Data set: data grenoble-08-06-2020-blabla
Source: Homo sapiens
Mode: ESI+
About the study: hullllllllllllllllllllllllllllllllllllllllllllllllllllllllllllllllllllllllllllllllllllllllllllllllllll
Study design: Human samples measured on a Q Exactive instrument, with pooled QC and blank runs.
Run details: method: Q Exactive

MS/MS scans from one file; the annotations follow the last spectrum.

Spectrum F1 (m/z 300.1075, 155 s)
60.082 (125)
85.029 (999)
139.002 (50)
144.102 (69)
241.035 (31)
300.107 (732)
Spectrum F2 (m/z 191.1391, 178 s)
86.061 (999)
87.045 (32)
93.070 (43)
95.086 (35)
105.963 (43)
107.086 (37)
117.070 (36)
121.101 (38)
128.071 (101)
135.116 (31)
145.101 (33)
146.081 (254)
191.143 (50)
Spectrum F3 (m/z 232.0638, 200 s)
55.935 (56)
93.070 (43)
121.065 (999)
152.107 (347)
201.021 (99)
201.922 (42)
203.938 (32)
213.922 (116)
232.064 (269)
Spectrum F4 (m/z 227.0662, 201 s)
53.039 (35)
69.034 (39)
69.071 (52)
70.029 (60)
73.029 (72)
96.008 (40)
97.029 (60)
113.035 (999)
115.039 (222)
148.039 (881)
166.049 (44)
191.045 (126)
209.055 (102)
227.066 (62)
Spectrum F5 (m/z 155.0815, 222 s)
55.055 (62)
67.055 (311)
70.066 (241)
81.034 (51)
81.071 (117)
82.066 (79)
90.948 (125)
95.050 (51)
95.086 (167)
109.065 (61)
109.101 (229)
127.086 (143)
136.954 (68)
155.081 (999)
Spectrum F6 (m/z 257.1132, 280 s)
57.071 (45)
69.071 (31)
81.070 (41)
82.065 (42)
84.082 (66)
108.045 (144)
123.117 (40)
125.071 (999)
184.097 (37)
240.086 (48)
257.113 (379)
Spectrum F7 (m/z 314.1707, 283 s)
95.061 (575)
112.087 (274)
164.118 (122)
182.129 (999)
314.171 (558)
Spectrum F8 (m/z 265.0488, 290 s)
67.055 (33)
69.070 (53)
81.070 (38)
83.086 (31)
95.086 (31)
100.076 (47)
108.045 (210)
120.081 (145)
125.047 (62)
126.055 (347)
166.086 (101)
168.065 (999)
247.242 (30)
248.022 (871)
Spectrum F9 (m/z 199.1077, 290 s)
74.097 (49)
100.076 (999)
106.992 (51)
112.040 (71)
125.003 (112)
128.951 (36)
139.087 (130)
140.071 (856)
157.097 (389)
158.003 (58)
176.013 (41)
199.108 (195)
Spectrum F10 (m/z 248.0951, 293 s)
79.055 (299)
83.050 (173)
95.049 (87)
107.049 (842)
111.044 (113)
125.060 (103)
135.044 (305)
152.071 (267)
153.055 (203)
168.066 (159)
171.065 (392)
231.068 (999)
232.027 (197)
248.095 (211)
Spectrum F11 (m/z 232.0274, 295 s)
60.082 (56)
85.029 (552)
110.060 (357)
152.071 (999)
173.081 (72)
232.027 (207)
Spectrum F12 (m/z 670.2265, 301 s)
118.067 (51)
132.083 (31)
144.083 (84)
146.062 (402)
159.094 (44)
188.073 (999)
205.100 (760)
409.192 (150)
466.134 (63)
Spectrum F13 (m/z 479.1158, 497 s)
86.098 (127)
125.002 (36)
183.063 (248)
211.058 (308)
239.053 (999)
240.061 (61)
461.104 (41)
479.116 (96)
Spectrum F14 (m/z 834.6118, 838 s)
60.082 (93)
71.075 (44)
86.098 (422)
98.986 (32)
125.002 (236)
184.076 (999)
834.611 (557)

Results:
F1 (300.1075): Ion C13H18NO7+, likely [M+H]+ of C13H17NO7; structure open. Class: Furans.
Ranked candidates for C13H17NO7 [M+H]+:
C[N+](C)(C)CC(CC(=O)[O-])OC(=O)c1ccc(C(=O)O)o1 (in silico) 0.20
none of these 0.80
Assigned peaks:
60.082 = C3H10N+
85.029 = C4H5O2+
144.102 = C7H14NO2+ (C6H4O5 lost)
300.107 = C13H18NO7+ (precursor)
F2 (191.1391): Composition C8H19N2O3+; not identified further.
Assigned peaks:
86.061 = C4H8NO+ (C4H11NO2 lost)
93.070 = C7H9+ (CH10N2O3 lost)
128.071 = C6H10NO2+ (C2H9NO lost)
146.081 = C6H12NO3+ (C2H7N lost)
F3 (232.0638): [M+H]+ of C9H13NO4S: N-Methyltyramine sulfate, CNCCc1ccc(OS(=O)(=O)O)cc1. Class: Organic sulfuric acids and derivatives.
Ranked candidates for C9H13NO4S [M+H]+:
N-Methyltyramine sulfate, CNCCc1ccc(OS(=O)(=O)O)cc1 0.92
none of these 0.08
Assigned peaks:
93.070 = C7H9+ (C2H5NO4S lost)
121.065 = C8H9O+ (CH5NO3S lost)
152.107 = C9H14NO+ (piece *Oc1ccc(CCNC)cc1)
201.021 = C8H9O4S+ (CH5N lost)
232.064 = C9H14NO4S+ (precursor)
F4 (227.0662): Ion C9H11N2O5+, likely [M+H]+ of C9H10N2O5; structure open.
Ranked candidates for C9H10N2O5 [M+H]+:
O=c1ccn(C2=CC(O)C(CO)O2)c(=O)[nH]1 0.16
O=c1ccn(C2OC(CO)=CC2O)c(=O)[nH]1 0.12
O=c1ccn2c(n1)OCC1OC2C(O)C1O 0.04
O=c1ccn2c(n1)OC1C(CO)OC2C1O 0.03
none of these 0.65
Assigned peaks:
69.071 = C5H9+ (C4H2N2O5 lost)
70.029 = C3H4NO+ (C6H7NO4 lost)
73.029 = C3H5O2+ (C6H6N2O3 lost)
96.008 = C4H2NO2+ (C5H9NO3 lost)
97.029 = C5H5O2+ (C4H6N2O3 lost)
113.035 = C4H5N2O2+ (C5H6O3 lost)
148.039 = C8H6NO2+ (CH5NO3 lost)
166.049 = C8H8NO3+ (CH3NO2 lost)
191.045 = C9H7N2O3+ (2 H2O lost)
209.055 = C9H9N2O4+ (H2O lost)
227.066 = C9H11N2O5+ (precursor)
F5 (155.0815): Composition C7H11N2O2+; not identified further.
Assigned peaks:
55.055 = C4H7+ (C3H4N2O2 lost)
67.055 = C5H7+ (C2H4N2O2 lost)
70.066 = C4H8N+ (C3H3NO2 lost)
81.034 = C5H5O+ (C2H6N2O lost)
81.071 = C6H9+ (CH2N2O2 lost)
82.066 = C5H8N+ (C2H3NO2 lost)
95.050 = C6H7O+ (CH4N2O lost)
127.086 = C6H11N2O+ (CO lost)
155.081 = C7H11N2O2+ (precursor)
F6 (257.1132): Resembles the [M]+ spectrum of Nicotinamide riboside (NC(=O)c1ccc[n+](C2OC(CO)C(O)C2O)c1, m/z 255.0975); the precursor differs by +H2. That gives C11H17N2O5+. Treat the relationship as a lead only.
Assigned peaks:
82.065 = C5H8N+ (C6H9NO5 lost)
108.045 = C6H6NO+ (C5H11NO4 lost)
125.071 = C6H9N2O+ (C5H8O4 lost)
257.113 = C11H17N2O5+ (precursor)
F7 (314.1707): Ion C14H24N3O5+, likely [M+H]+ of C14H23N3O5; structure open.
Assigned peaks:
95.061 = C5H7N2+
112.087 = C5H10N3+
164.118 = C9H14N3+ (C5H10O5 lost)
182.129 = C9H16N3O+ (C5H8O4 lost)
314.171 = C14H24N3O5+ (precursor)
F8 (265.0488): Ion C8H13N2O6S+, likely [M+NH4]+ of C8H9NO6S; structure open. Class: Organic sulfuric acids and derivatives.
Ranked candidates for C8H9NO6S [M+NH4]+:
(5-acetamido-2-hydroxyphenyl) hydrogen sulfate, CC(=O)Nc1ccc(O)c(OS(=O)(=O)O)c1 0.17
CC(=O)Nc1ccc(OS(=O)(=O)O)c(O)c1 (in silico) 0.11
4-(acetylamino)-3-hydroxyphenyl hydrogen sulfate, CC(=O)Nc1ccc(OS(=O)(=O)O)cc1O 0.05
none of these 0.67
Assigned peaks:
69.070 = C5H9+ (C3H4N2O6S lost)
100.076 = C5H10NO+ (C3H3NO5S lost)
108.045 = C6H6NO+ (C2H7NO5S lost)
120.081 = C8H10N+ (H3NO6S lost)
126.055 = C6H8NO2+ (C2H5NO4S lost)
168.065 = C8H10NO3+ (H3NO3S lost)
248.022 = C8H10NO6S+ (NH3 lost)
F9 (199.1077): Composition C9H15N2O3+; not identified further.
Assigned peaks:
74.097 = C4H12N+ (C5H3NO3 lost)
100.076 = C5H10NO+ (C4H5NO2 lost)
112.040 = C5H6NO2+ (C4H9NO lost)
139.087 = C7H11N2O+ (C2H4O2 lost)
140.071 = C7H10NO2+ (C2H5NO lost)
157.097 = C7H13N2O2+ (C2H2O lost)
199.108 = C9H15N2O3+ (precursor)
F10 (248.0951): Composition C10H18NO4S+; not identified further.
Assigned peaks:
79.055 = C6H7+ (C4H11NO4S lost)
83.050 = C5H7O+ (C5H11NO3S lost)
95.049 = C6H7O+ (C4H11NO3S lost)
107.049 = C7H7O+ (C3H11NO3S lost)
111.044 = C6H7O2+ (C4H11NO2S lost)
125.060 = C7H9O2+ (C3H9NO2S lost)
135.044 = C8H7O2+ (C2H11NO2S lost)
152.071 = C8H10NO2+ (C2H8O2S lost)
153.055 = C8H9O3+ (C2H9NOS lost)
168.066 = C8H10NO3+ (C2H8OS lost)
171.065 = C8H11O4+ (C2H7NS lost)
231.068 = C10H15O4S+ (NH3 lost)
248.095 = C10H18NO4S+ (precursor)
F11 (232.0274): Composition C8H10NO5S+; not identified further. Class: Organic sulfuric acids and derivatives.
Assigned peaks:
85.029 = C4H5O2+ (C4H5NO3S lost)
110.060 = C6H8NO+ (C2H2O4S lost)
152.071 = C8H10NO2+ (SO3 lost)
232.027 = C8H10NO5S+ (precursor)
F12 (670.2265): Best formula C31H33F2N7O6S as [M+H]+; not identified further.
Assigned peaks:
118.067 = C5H9FNO+
144.083 = C7H11FNO+
146.062 = C6H9FNO2+
159.094 = C7H12FN2O+
F13 (479.1158): C18H18F2N8O4P+ fits the precursor and fragments; [M+H]+ of C18H17F2N8O4P. Structure not assigned.
F14 (834.6118): Composition C47H90KNO6P+; not identified further. Another ion of the same compound would help confirm this.
Assigned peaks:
184.076 = C12H10NO+
834.611 = C47H90KNO6P+ (precursor)
